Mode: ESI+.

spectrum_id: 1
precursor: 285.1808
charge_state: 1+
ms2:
  55.055: 7  # C4H7+
  60.045: 3
  72.045: 7  # C3H6NO+
  83.050: 3
  83.086: 10  # C6H11+
  97.065: 4
  98.097: 15  # C6H12N+ (loss of C8H13NO4)
  99.045: 4  # C5H7O2+ (loss of C9H18N2O2)
  100.112: 67  # C6H14N+ (loss of C8H11NO4)
  101.060: 3
  107.086: 3
  117.139: 5  # C6H17N2+ (loss of C8H8O4)
  126.092: 12  # C7H12NO+ (loss of C7H13NO3)
  127.039: 4  # C6H7O3+ (loss of C8H18N2O)
  135.081: 3
  142.123: 26  # C8H16NO+ (loss of C6H9NO3)
  143.118: 30  # C7H15N2O+ (loss of C7H10O3)
  156.066: 5  # C7H10NO3+ (loss of C7H15NO)
  158.117: 7  # C8H16NO2+ (loss of C6H9NO2)
  159.149: 19  # C8H19N2O+ (loss of C6H6O3)
  179.070: 3
  183.081: 3
  185.128: 18  # C9H17N2O2+ (loss of C5H8O2)
  193.086: 3
  207.149: 7
  208.134: 4  # C12H18NO2+ (loss of C2H7NO2)
  220.076: 5
  224.129: 3
  225.092: 3
  225.160: 15  # C12H21N2O2+ (loss of C2H4O2)
  226.144: 22  # C12H20NO3+ (loss of C2H5NO)
  239.108: 4
  243.170: 100  # C12H23N2O3+ (loss of C2H2O)
  267.170: 7
  285.183: 33  # precursor
-> Likely formula C14H24N2O4 ([M+H]+, ion C14H25N2O4+). Elutes at 172 s.

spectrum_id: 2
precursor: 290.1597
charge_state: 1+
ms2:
  67.055: 4
  70.066: 14  # C4H8N+
  71.050: 9  # C4H7O+
  83.050: 4
  84.081: 17  # C5H10N+
  85.065: 12  # C5H9O+
  95.049: 3
  111.044: 17  # C6H7O2+ (loss of C7H17NO4)
  112.076: 100  # C6H10NO+ (loss of C7H14O5)
  115.076: 7  # C6H11O2+ (loss of C7H13NO4)
  128.071: 4
  129.055: 4  # C6H9O3+ (loss of C7H15NO3)
  130.086: 10  # C6H12NO2+ (loss of C7H12O4)
  140.071: 3
  143.070: 4
  148.097: 7  # C6H14NO3+ (loss of C7H10O3)
  194.118: 7  # C11H16NO2+ (loss of C2H8O4)
  204.103: 3
  212.128: 12  # C11H18NO3+ (loss of C2H6O3)
  222.112: 6  # C12H16NO3+ (loss of CH8O3)
  230.139: 4  # C11H20NO4+ (loss of C2H4O2)
  240.123: 15  # C12H18NO4+ (loss of CH6O2)
  244.154: 7  # C12H22NO4+ (loss of CH2O2)
  258.133: 6
  272.149: 5  # C13H22NO5+ (loss of H2O)
-> Likely formula C13H23NO6 ([M+H]+, ion C13H24NO6+). Elutes at 172 s.

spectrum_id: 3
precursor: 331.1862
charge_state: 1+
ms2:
  86.061: 100  # C4H8NO+
  86.097: 4  # C5H12N+
  100.076: 15  # C5H10NO+
  101.060: 15  # C5H9O2+
  111.044: 4
  150.091: 26  # C9H12NO+ (loss of C6H15NO5)
  152.107: 7  # C9H14NO+ (loss of C6H13NO5)
  178.086: 40  # C10H12NO2+ (loss of C5H15NO4)
  186.113: 3
  196.097: 11  # C10H14NO3+ (loss of C5H13NO3)
  200.128: 4  # C10H18NO3+ (loss of C5H9NO3)
  214.107: 4
  214.144: 4  # C11H20NO3+ (loss of C4H7NO3)
  228.123: 12  # C11H18NO4+ (loss of C4H9NO2)
  331.183: 3  # precursor
-> Likely formula C15H26N2O6 ([M+H]+, ion C15H27N2O6+). Likely class: Carboxylic acids and derivatives. Elutes at 173 s.
Structure candidates for C15H26N2O6 [M+H]+, most likely first: O=C(O)CCCNC(=O)CCCCCC(=O)NCCCC(=O)O: 0.10; other: 0.90

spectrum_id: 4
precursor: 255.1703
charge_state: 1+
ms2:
  55.055: 29  # C4H7+
  58.029: 12  # C2H4NO+ (loss of C11H19NO2)
  70.066: 3
  83.086: 100  # C6H11+ (loss of C7H12N2O3)
  100.113: 8  # C6H14N+ (loss of C7H9NO3)
  128.107: 100  # C7H14NO+ (loss of C6H9NO2)
  145.134: 5  # C7H17N2O+ (loss of C6H6O2)
  198.148: 6
  210.149: 5  # C12H20NO2+ (loss of CH3NO)
  226.144: 5  # C12H20NO3+ (loss of CH3N)
  227.175: 14  # C12H23N2O2+ (loss of CO)
  255.170: 9  # precursor
-> Ion formula C13H23N2O3+; adduct and structure open. Elutes at 175 s.

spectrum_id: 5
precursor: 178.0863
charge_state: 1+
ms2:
  119.049: 10  # C8H7O+ (loss of C2H5NO)
  132.044: 7  # C8H6NO+ (loss of C2H6O)
  150.091: 20  # C9H12NO+ (loss of CO)
  160.076: 100  # C10H10NO+ (loss of H2O)
  178.086: 50  # precursor
-> Ion formula C10H12NO2+; adduct and structure open. Elutes at 176 s.

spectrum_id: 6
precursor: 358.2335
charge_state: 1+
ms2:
  55.055: 4
  74.097: 8  # C4H12N+
  83.086: 8  # C6H11+
  86.061: 11  # C4H8NO+
  98.060: 5  # C5H8NO+
  100.076: 7  # C5H10NO+
  100.112: 20  # C6H14N+
  111.044: 8  # C6H7O2+
  114.055: 47  # C5H8NO2+
  126.055: 10  # C6H8NO2+
  128.071: 11  # C6H10NO2+
  140.070: 3
  168.138: 14  # C10H18NO+ (loss of C7H14N2O4)
  182.154: 19  # C11H20NO+ (loss of C6H12N2O4)
  195.149: 4
  196.133: 100  # C11H18NO2+ (loss of C6H14N2O3)
  210.149: 31  # C12H20NO2+ (loss of C5H12N2O3)
  213.159: 13  # C11H21N2O2+ (loss of C6H11NO3)
  214.144: 8  # C11H20NO3+ (loss of C6H12N2O2)
  228.159: 4  # C12H22NO3+ (loss of C5H10N2O2)
  231.170: 9  # C11H23N2O3+ (loss of C6H9NO2)
  295.202: 4  # C16H27N2O3+ (loss of CH5NO2)
  323.196: 29
  340.223: 4
  341.207: 5
  358.237: 8  # precursor
-> Likely formula C17H31N3O5 ([M+H]+, ion C17H32N3O5+). Elutes at 178 s.

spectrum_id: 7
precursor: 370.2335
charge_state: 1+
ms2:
  55.055: 8  # C4H7+
  57.070: 4  # C4H9+
  74.097: 34  # C4H12N+
  83.049: 5  # C5H7O+
  83.086: 13  # C6H11+
  98.096: 3
  100.076: 4  # C5H10NO+
  100.112: 22  # C6H14N+
  101.060: 11  # C5H9O2+
  111.044: 3
  126.091: 35  # C7H12NO+
  127.039: 4  # C6H7O3+
  128.070: 5  # C6H10NO2+
  144.065: 12  # C6H10NO3+
  156.065: 21  # C7H10NO3+
  180.138: 5  # C11H18NO+ (loss of C7H14N2O4)
  208.133: 8  # C12H18NO2+ (loss of C6H14N2O3)
  210.149: 8  # C12H20NO2+ (loss of C6H12N2O3)
  226.144: 100  # C12H20NO3+ (loss of C6H12N2O2)
  228.159: 3
  243.170: 26  # C12H23N2O3+ (loss of C6H9NO2)
  289.107: 4
  335.193: 3
  353.207: 31
-> Ion formula C18H32N3O5+; adduct and structure open. Elutes at 181 s.

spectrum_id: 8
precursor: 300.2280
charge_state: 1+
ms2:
  55.055: 5  # C4H7+
  74.060: 5  # C3H8NO+
  74.097: 17  # C4H12N+
  83.086: 10  # C6H11+
  86.061: 25  # C4H8NO+
  100.076: 7  # C5H10NO+
  100.113: 67  # C6H14N+
  111.044: 7  # C6H7O2+ (loss of C9H23N3O)
  114.091: 5  # C6H12NO+ (loss of C9H18N2O2)
  128.070: 7  # C6H10NO2+ (loss of C9H20N2O)
  156.138: 100  # C9H18NO+ (loss of C6H12N2O2)
  173.165: 18  # C9H21N2O+ (loss of C6H9NO2)
  182.154: 7  # C11H20NO+ (loss of C4H10N2O2)
  210.149: 30  # C12H20NO2+ (loss of C3H10N2O)
  227.175: 10  # C12H23N2O2+ (loss of C3H7NO)
  228.159: 17  # C12H22NO3+ (loss of C3H8N2)
  255.206: 4
  283.202: 26  # C15H27N2O3+ (loss of NH3)
  300.229: 5  # precursor
-> Likely formula C15H29N3O3 ([M+H]+, ion C15H30N3O3+). Elutes at 183 s.

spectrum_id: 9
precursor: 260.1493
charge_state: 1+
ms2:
  96.081: 4  # C6H10N+ (loss of C6H12O5)
  111.044: 3  # C6H7O2+ (loss of C6H15NO3)
  114.092: 100  # C6H12NO+ (loss of C6H10O4)
  214.144: 8
  218.145: 3
-> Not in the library, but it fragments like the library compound (CCCCC(=O)NCCCCCC(=O)O) offset by +43.9898 = +CO2. (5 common, 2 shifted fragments) Formula C12H21NO5, [M+H]+. Probably a carboxyl group added; the site is not known. The scaffold is a hypothesis. Elutes at 186 s.

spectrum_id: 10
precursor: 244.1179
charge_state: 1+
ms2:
  79.055: 4
  81.070: 52  # C6H9+ (loss of C5H9NO5)
  91.055: 5  # C7H7+ (loss of C4H11NO5)
  98.097: 13  # C6H12N+ (loss of C5H6O5)
  100.040: 18  # C4H6NO2+ (loss of C7H12O3)
  101.024: 5  # C4H5O3+ (loss of C7H13NO2)
  108.081: 7  # C7H10N+ (loss of C4H8O5)
  109.065: 21  # C7H9O+ (loss of C4H9NO4)
  116.107: 5  # C6H14NO+ (loss of C5H4O4)
  126.091: 100  # C7H12NO+ (loss of C4H6O4)
  127.075: 4
  180.102: 5  # C10H14NO2+ (loss of CH2O2 + H2O)
  198.149: 21
  208.097: 5  # C11H14NO3+ (loss of 2 H2O)
  226.107: 21
  226.143: 12
-> Ion formula C11H18NO5+; adduct and structure open. Elutes at 187 s.

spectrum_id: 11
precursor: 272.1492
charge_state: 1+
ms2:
  55.055: 12  # C4H7+
  67.055: 11  # C5H7+
  69.071: 7  # C5H9+
  71.050: 12  # C4H7O+
  73.066: 5  # C4H9O+ (loss of C9H13NO4)
  81.070: 4  # C6H9+ (loss of C7H13NO5)
  83.050: 3
  85.029: 3
  93.071: 5  # C7H9+ (loss of C6H13NO5)
  96.081: 11  # C6H10N+ (loss of C7H12O5)
  99.044: 12  # C5H7O2+ (loss of C8H15NO3)
  110.097: 5  # C7H12N+ (loss of C6H10O5)
  111.081: 11  # C7H11O+ (loss of C6H11NO4)
  112.076: 3
  113.060: 5  # C6H9O2+ (loss of C7H13NO3)
  114.092: 100  # C6H12NO+ (loss of C7H10O4)
  115.075: 14  # C6H11O2+ (loss of C7H11NO3)
  126.091: 10  # C7H12NO+ (loss of C6H10O4)
  127.076: 4
  127.095: 10
  128.071: 3
  128.107: 38  # C7H14NO+ (loss of C6H8O4)
  140.071: 3
  154.086: 3
  155.070: 3
  208.134: 9  # C12H18NO2+ (loss of CH2O2 + H2O)
  212.129: 3
  218.789: 10
  226.144: 10  # C12H20NO3+ (loss of CH2O2)
  236.128: 10
  254.136: 10
-> Likely formula C13H21NO5 ([M+H]+, ion C13H22NO5+). Elutes at 187 s.

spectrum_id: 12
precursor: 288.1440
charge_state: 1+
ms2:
  55.055: 4  # C4H7+
  83.050: 10  # C5H7O+
  99.044: 3
  100.076: 9  # C5H10NO+ (loss of C8H12O5)
  101.060: 3
  111.044: 100  # C6H7O2+ (loss of C7H15NO4)
  114.092: 5  # C6H12NO+ (loss of C7H10O5)
  115.076: 11  # C6H11O2+ (loss of C7H11NO4)
  128.071: 40  # C6H10NO2+ (loss of C7H12O4)
  129.055: 10  # C6H9O3+ (loss of C7H13NO3)
  142.086: 13  # C7H12NO2+ (loss of C6H10O4)
  143.070: 11  # C7H11O3+ (loss of C6H11NO3)
  146.081: 8  # C6H12NO3+ (loss of C7H10O3)
  160.097: 7  # C7H14NO3+ (loss of C6H8O3)
  161.081: 5  # C7H13O4+ (loss of C6H9NO2)
  238.108: 10  # C12H16NO4+ (loss of CH6O2)
-> Likely formula C13H21NO6 ([M+H]+, ion C13H22NO6+). Elutes at 188 s.

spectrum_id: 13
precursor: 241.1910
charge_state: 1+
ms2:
  55.055: 12  # C4H7+ (loss of C9H18N2O2)
  69.071: 9  # C5H9+ (loss of C8H16N2O2)
  71.086: 7  # C5H11+ (loss of C8H14N2O2)
  72.081: 9  # C4H10N+ (loss of C9H15NO2)
  96.081: 26  # C6H10N+ (loss of C7H15NO2)
  97.065: 5  # C6H9O+ (loss of C7H16N2O)
  97.102: 12  # C7H13+ (loss of C6H12N2O2)
  111.044: 5  # C6H7O2+ (loss of C7H18N2)
  114.092: 100  # C6H12NO+ (loss of C7H13NO)
  114.128: 86  # C7H16N+ (loss of C6H9NO2)
  178.123: 6  # C11H16NO+ (loss of C2H9NO)
  206.118: 8
  213.160: 4
  223.180: 15  # C13H23N2O+ (loss of H2O)
  224.128: 6
  241.191: 21  # precursor
-> Ion formula probably C13H25N2O2+. Elutes at 189 s.

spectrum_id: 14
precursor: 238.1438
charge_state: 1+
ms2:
  55.055: 9  # C4H7+ (loss of C9H13NO3)
  67.055: 36  # C5H7+ (loss of C8H13NO3)
  83.050: 7  # C5H7O+ (loss of C8H13NO2)
  85.065: 4  # C5H9O+ (loss of C8H11NO2)
  91.055: 4
  93.070: 22  # C7H9+ (loss of C6H11NO3)
  110.097: 15  # C7H12N+ (loss of C6H8O3)
  111.044: 7  # C6H7O2+ (loss of C7H13NO)
  111.081: 34  # C7H11O+ (loss of C6H9NO2)
  128.107: 38  # C7H14NO+ (loss of C6H6O2)
  176.143: 6  # C12H18N+ (loss of CH2O3)
  210.149: 100  # C12H20NO2+ (loss of CO)
  220.133: 4
  238.143: 23  # precursor
-> Ion formula C13H20NO3+; adduct and structure open. Elutes at 189 s.

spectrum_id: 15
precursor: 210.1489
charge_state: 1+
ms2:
  55.055: 15  # C4H7+ (loss of C8H13NO2)
  57.071: 1  # C4H9+ (loss of C8H11NO2)
  67.055: 19  # C5H7+ (loss of C7H13NO2)
  69.070: 1
  81.070: 2  # C6H9+ (loss of C6H11NO2)
  82.066: 2  # C5H8N+ (loss of C7H12O2)
  83.050: 2  # C5H7O+ (loss of C7H13NO)
  83.086: 6  # C6H11+ (loss of C6H9NO2)
  84.081: 1  # C5H10N+ (loss of C7H10O2)
  91.055: 2  # C7H7+ (loss of C5H13NO2)
  93.070: 15  # C7H9+ (loss of C5H11NO2)
  100.076: 7  # C5H10NO+ (loss of C7H10O)
  100.112: 8  # C6H14N+ (loss of C6H6O2)
  110.060: 2  # C6H8NO+ (loss of C6H12O)
  110.097: 4  # C7H12N+ (loss of C5H8O2)
  111.044: 6  # C6H7O2+ (loss of C6H13N)
  111.081: 17  # C7H11O+ (loss of C5H9NO)
  112.076: 2  # C6H10NO+ (loss of C6H10O)
  122.060: 1  # C7H8NO+ (loss of C5H12O)
  126.091: 2  # C7H12NO+ (loss of C5H8O)
  128.071: 6  # C6H10NO2+ (loss of C6H10)
  128.107: 15  # C7H14NO+ (loss of C5H6O)
  136.075: 2  # C8H10NO+ (loss of C4H10O)
  140.071: 3  # C7H10NO2+ (loss of C5H10)
  150.091: 2  # C9H12NO+ (loss of C3H8O)
  154.086: 1  # C8H12NO2+ (loss of C4H8)
  164.070: 1
  164.107: 2  # C10H14NO+ (loss of C2H6O)
  164.143: 1  # C11H18N+ (loss of CH2O2)
  180.030: 1
  182.081: 1
  182.117: 1
  182.154: 25  # C11H20NO+ (loss of CO)
  192.102: 3
  192.138: 2  # C12H18NO+ (loss of H2O)
  210.149: 100  # precursor
-> Ion formula C12H20NO2+; adduct and structure open. Elutes at 190 s.

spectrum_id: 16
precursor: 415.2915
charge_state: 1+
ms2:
  57.071: 5  # C4H9+
  74.097: 39  # C4H12N+
  75.101: 4
  83.050: 3
  89.060: 3
  95.050: 3
  100.076: 5  # C5H10NO+
  100.113: 11  # C6H14N+
  109.029: 3
  111.044: 11  # C6H7O2+
  112.113: 13  # C7H14N+
  128.071: 20  # C6H10NO2+
  140.071: 6  # C7H10NO2+
  159.081: 5  # C11H11O+
  163.075: 3
  175.076: 5  # C11H11O2+
  182.154: 26  # C11H20NO+
  187.075: 3
  201.091: 5  # C13H13O2+
  209.164: 5
  210.149: 100  # C12H20NO2+
  227.175: 17
  228.159: 8
  241.123: 3
  256.202: 29
  281.118: 3
  336.228: 6  # C18H30N3O3+ (loss of C2H9NO2)
  337.212: 23  # C18H29N2O4+ (loss of C2H10N2O)
  354.238: 27
-> Ion formula C20H39N4O5+; adduct and structure open. Elutes at 192 s.

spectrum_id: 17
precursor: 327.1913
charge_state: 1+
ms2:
  55.055: 17  # C4H7+
  83.086: 37  # C6H11+
  100.040: 73  # C4H6NO2+
  100.076: 9  # C5H10NO+
  100.112: 32  # C6H14N+
  111.044: 17  # C6H7O2+
  112.040: 3
  112.076: 5  # C6H10NO+
  128.071: 17  # C6H10NO2+ (loss of C10H17NO3)
  140.070: 9  # C7H10NO2+ (loss of C9H17NO3)
  182.118: 100  # C10H16NO2+ (loss of C6H11NO3)
  182.154: 67  # C11H20NO+ (loss of C5H7NO4)
  199.144: 16  # C10H19N2O2+ (loss of C6H8O3)
  200.128: 20  # C10H18NO3+ (loss of C6H9NO2)
  210.149: 66  # C12H20NO2+ (loss of C4H7NO3)
  228.159: 5  # C12H22NO3+ (loss of C4H5NO2)
  281.186: 9  # C15H25N2O3+ (loss of CH2O2)
  309.181: 12  # C16H25N2O4+ (loss of H2O)
  327.193: 8  # precursor
-> Ion formula probably C16H27N2O5+. Elutes at 192 s.

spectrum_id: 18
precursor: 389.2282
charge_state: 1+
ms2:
  55.055: 9  # C4H7+
  71.050: 7  # C4H7O+
  74.097: 40  # C4H12N+
  83.086: 15  # C6H11+
  85.029: 5  # C4H5O2+
  99.045: 15  # C5H7O2+
  100.076: 8  # C5H10NO+
  100.113: 100  # C6H14N+
  110.060: 15  # C6H8NO+
  111.044: 7  # C6H7O2+
  117.139: 9  # C6H17N2+
  126.092: 11  # C7H12NO+
  128.071: 6  # C6H10NO2+
  143.085: 6  # C11H11+
  166.123: 6  # C10H16NO+
  171.081: 6  # C12H11O+
  173.096: 6
  180.138: 35  # C11H18NO+
  182.154: 16  # C11H20NO+
  197.165: 7  # C11H21N2O+ (loss of C7H12O6)
  198.149: 29  # C11H20NO2+ (loss of C7H13NO5)
  208.134: 23  # C12H18NO2+ (loss of C6H15NO5)
  209.165: 6  # C12H21N2O+ (loss of C6H12O6)
  210.149: 19  # C12H20NO2+ (loss of C6H13NO5)
  226.144: 22  # C12H20NO3+ (loss of C6H13NO4)
  227.175: 8  # C12H23N2O2+ (loss of C6H10O5)
  241.086: 7
  244.154: 11  # C12H22NO4+ (loss of C6H11NO3)
  245.186: 24  # C12H25N2O3+ (loss of C6H8O4)
  307.202: 25  # C17H27N2O3+ (loss of CH6O4)
  315.123: 6
  325.107: 5
  325.212: 12  # C17H29N2O4+ (loss of CH2O2 + H2O)
  353.207: 9  # C18H29N2O5+ (loss of 2 H2O)
  371.160: 6
  371.217: 44
-> Likely formula C18H32N2O7 ([M+H]+, ion C18H33N2O7+). Elutes at 196 s.

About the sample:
Source given for the study: environmental samples
Mass spectrometer: Q Exactive
Study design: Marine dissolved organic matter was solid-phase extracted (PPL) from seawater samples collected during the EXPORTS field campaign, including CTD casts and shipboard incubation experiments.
Method: LC-MS/MS positive mode, Q Exactive
Setting: shipboard incubation experiment
Material: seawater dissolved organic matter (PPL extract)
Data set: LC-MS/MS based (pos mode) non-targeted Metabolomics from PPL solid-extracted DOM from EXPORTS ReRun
Keywords: dom, EXPORTS, Marine Metabolomics
